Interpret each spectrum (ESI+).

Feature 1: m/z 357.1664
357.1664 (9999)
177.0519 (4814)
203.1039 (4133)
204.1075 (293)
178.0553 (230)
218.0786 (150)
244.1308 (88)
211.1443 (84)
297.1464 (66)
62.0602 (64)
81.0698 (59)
Likely formula C19H26O5 ([M+Na]+, ion C19H26NaO5+). Confidence 0.92. Observed at 4.8 min.
Peak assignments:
  177.0519 C8H10NaO3+
  203.1039 C11H16NaO2+
  357.1664 precursor

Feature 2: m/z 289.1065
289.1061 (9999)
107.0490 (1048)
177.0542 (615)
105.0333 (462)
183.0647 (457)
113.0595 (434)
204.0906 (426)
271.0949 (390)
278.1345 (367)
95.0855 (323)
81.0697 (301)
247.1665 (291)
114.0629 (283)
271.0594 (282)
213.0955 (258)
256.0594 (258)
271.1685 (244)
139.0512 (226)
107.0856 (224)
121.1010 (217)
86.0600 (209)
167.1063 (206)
The ion is C16H17O5+. Confidence 0.92. Observed at 4.8 min.
Peak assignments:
  81.0697 C6H9+
  95.0855 C7H11+
  105.0333 C7H5O+
  107.0490 C7H7O+
  107.0856 C8H11+
  113.0595 C6H9O2+
  177.0542 C10H9O3+
  183.0647 C9H11O4+
  289.1061 precursor
Possible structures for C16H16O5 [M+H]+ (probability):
  Asebogenin, COc1cc(O)c(C(=O)CCc2ccc(O)cc2)c(O)c1: 0.15
  2-hydroxy-5-[2-[(2-hydroxyphenyl)methoxy]ethyl]benzoic acid, O=C(O)c1cc(CCOCc2ccccc2O)ccc1O: 0.05
  COc1cc(O)cc(O)c1C(=O)CCc1ccc(O)cc1: 0.04
  COc1cc(O)c(C(=O)Cc2ccc(O)cc2)c(OC)c1: 0.03
  something else: 0.73

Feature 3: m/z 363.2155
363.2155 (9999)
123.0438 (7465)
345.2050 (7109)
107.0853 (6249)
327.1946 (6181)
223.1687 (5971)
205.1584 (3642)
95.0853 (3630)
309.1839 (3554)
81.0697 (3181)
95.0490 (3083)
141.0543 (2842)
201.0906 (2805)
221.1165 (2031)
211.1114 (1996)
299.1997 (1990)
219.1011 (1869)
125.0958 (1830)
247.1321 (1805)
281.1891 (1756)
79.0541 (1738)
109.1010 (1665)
The ion is C21H31O5+. Class: Prenol lipids. Confidence 1.00. Observed at 4.7 min.
Peak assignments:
  79.0541 C6H7+
  81.0697 C6H9+
  95.0490 C6H7O+
  95.0853 C7H11+
  107.0853 C8H11+
  109.1010 C8H13+
  123.0438 C7H7O2+
  125.0958 C8H13O+
  141.0543 C7H9O3+
  201.0906 C13H13O2+
  205.1584 C14H21O+
  219.1011 C13H15O3+
  221.1165 C13H17O3+
  223.1687 C14H23O2+
  247.1321 C15H19O3+
  281.1891 C20H25O+
  299.1997 C20H27O2+
  309.1839 C21H25O2+
  327.1946 C21H27O3+
  345.2050 C21H29O4+
  363.2155 precursor

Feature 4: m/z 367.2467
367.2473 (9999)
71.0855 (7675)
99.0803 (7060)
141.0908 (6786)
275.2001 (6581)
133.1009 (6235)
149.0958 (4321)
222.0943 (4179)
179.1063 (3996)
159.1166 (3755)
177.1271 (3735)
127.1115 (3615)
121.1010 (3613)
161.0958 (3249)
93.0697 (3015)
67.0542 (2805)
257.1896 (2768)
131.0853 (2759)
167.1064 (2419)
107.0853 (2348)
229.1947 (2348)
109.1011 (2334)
The ion is C21H35O5+. Confidence 1.00. Observed at 4.7 min.
Peak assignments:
  67.0542 C5H7+
  71.0855 C5H11+
  93.0697 C7H9+
  99.0803 C6H11O+
  107.0853 C8H11+
  109.1011 C8H13+
  127.1115 C8H15O+
  131.0853 C10H11+
  133.1009 C10H13+
  141.0908 C8H13O2+
  149.0958 C10H13O+
  159.1166 C12H15+
  161.0958 C11H13O+
  167.1064 C10H15O2+
  177.1271 C12H17O+
  179.1063 C11H15O2+
  229.1947 C17H25+
  257.1896 C18H25O+
  275.2001 C18H27O2+
  367.2473 precursor

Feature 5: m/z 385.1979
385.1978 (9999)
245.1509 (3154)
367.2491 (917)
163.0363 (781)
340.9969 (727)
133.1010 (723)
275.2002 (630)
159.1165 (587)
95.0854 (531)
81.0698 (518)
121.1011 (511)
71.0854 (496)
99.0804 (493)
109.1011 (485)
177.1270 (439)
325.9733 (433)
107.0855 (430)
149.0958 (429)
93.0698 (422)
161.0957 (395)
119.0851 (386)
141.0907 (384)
Likely formula C21H30O5 ([M+Na]+, ion C21H30NaO5+). Confidence 0.94. Observed at 4.8 min.
Peak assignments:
  71.0854 C5H11+
  81.0698 C6H9+
  93.0698 C7H9+
  95.0854 C7H11+
  99.0804 C6H11O+
  107.0855 C8H11+
  109.1011 C8H13+
  119.0851 C9H11+
  133.1010 C10H13+
  141.0907 C8H13O2+
  149.0958 C10H13O+
  159.1165 C12H15+
  161.0957 C11H13O+
  163.0363 C7H8NaO3+
  177.1270 C12H17O+
  245.1509 C14H22NaO2+
  275.2002 C18H27O2+
  385.1978 precursor

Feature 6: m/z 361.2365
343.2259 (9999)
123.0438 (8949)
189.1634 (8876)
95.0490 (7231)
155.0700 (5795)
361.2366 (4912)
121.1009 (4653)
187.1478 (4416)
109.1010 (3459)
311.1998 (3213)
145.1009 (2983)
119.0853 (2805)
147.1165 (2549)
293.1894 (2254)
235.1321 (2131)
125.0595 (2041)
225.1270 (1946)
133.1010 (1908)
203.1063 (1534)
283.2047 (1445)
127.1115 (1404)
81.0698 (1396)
The ion is C22H33O4+. Class: Prenol lipids. May be an in-source fragment. Confidence 1.00. Observed at 4.8 min.
Peak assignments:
  81.0698 C6H9+
  95.0490 C6H7O+
  109.1010 C8H13+
  119.0853 C9H11+
  123.0438 C7H7O2+
  125.0595 C7H9O2+
  127.1115 C8H15O+
  133.1010 C10H13+
  145.1009 C11H13+
  147.1165 C11H15+
  155.0700 C8H11O3+
  187.1478 C14H19+
  189.1634 C14H21+
  203.1063 C13H15O2+
  235.1321 C14H19O3+
  283.2047 C20H27O+
  293.1894 C21H25O+
  311.1998 C21H27O2+
  343.2259 C22H31O3+
  361.2366 precursor

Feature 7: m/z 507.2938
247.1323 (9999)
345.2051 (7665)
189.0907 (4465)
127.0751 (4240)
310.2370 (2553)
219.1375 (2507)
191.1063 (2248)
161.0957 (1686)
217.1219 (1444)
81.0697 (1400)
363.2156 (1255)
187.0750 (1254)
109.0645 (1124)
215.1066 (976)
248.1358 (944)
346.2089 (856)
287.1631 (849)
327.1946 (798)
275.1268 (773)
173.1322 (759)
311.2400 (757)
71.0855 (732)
The ion is C28H43O8+. Confidence 0.94. Observed at 4.7 min.
Peak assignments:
  71.0855 C5H11+
  81.0697 C6H9+
  109.0645 C7H9O+
  127.0751 C7H11O2+
  161.0957 C11H13O+
  173.1322 C13H17+
  187.0750 C12H11O2+
  189.0907 C12H13O2+
  191.1063 C12H15O2+
  215.1066 C14H15O2+
  217.1219 C14H17O2+
  219.1375 C14H19O2+
  247.1323 C15H19O3+
  275.1268 C16H19O4+
  287.1631 C18H23O3+
  327.1946 C21H27O3+
  345.2051 C21H29O4+
  363.2156 C21H31O5+

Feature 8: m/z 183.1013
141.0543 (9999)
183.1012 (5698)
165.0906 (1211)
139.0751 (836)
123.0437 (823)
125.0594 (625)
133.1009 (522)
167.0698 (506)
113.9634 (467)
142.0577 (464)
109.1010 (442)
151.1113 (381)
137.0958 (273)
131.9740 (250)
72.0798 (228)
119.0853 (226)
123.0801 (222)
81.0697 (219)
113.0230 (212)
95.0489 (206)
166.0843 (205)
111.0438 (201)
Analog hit: 2-Methyl-5-(prop-1-en-2-yl)cyclohex-3-enone | C=C(C)C1C=CC(C)C(=O)C1 | [M+H]+ | delta +31.9898 | +O2. Formula C10H14O3, [M+H]+. The scaffold is a hypothesis. Observed at 4.7 min.
Peak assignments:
  81.0697 C6H9+
  95.0489 C6H7O+
  109.1010 C8H13+
  123.0437 C7H7O2+
  123.0801 C8H11O+
  125.0594 C7H9O2+
  139.0751 C8H11O2+
  141.0543 C7H9O3+
  165.0906 C10H13O2+
  183.1012 precursor

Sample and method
Species: Alternaria
Acquired on: Q Exactive
Preparation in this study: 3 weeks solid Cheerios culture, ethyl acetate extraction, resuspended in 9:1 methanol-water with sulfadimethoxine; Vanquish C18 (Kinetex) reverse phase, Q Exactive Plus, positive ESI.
Extract: ethyl acetate
Material: fungal culture extract
Time: 3 weeks
Method: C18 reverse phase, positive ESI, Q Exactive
Dataset: Chemical and Genetic Fungal Diversity
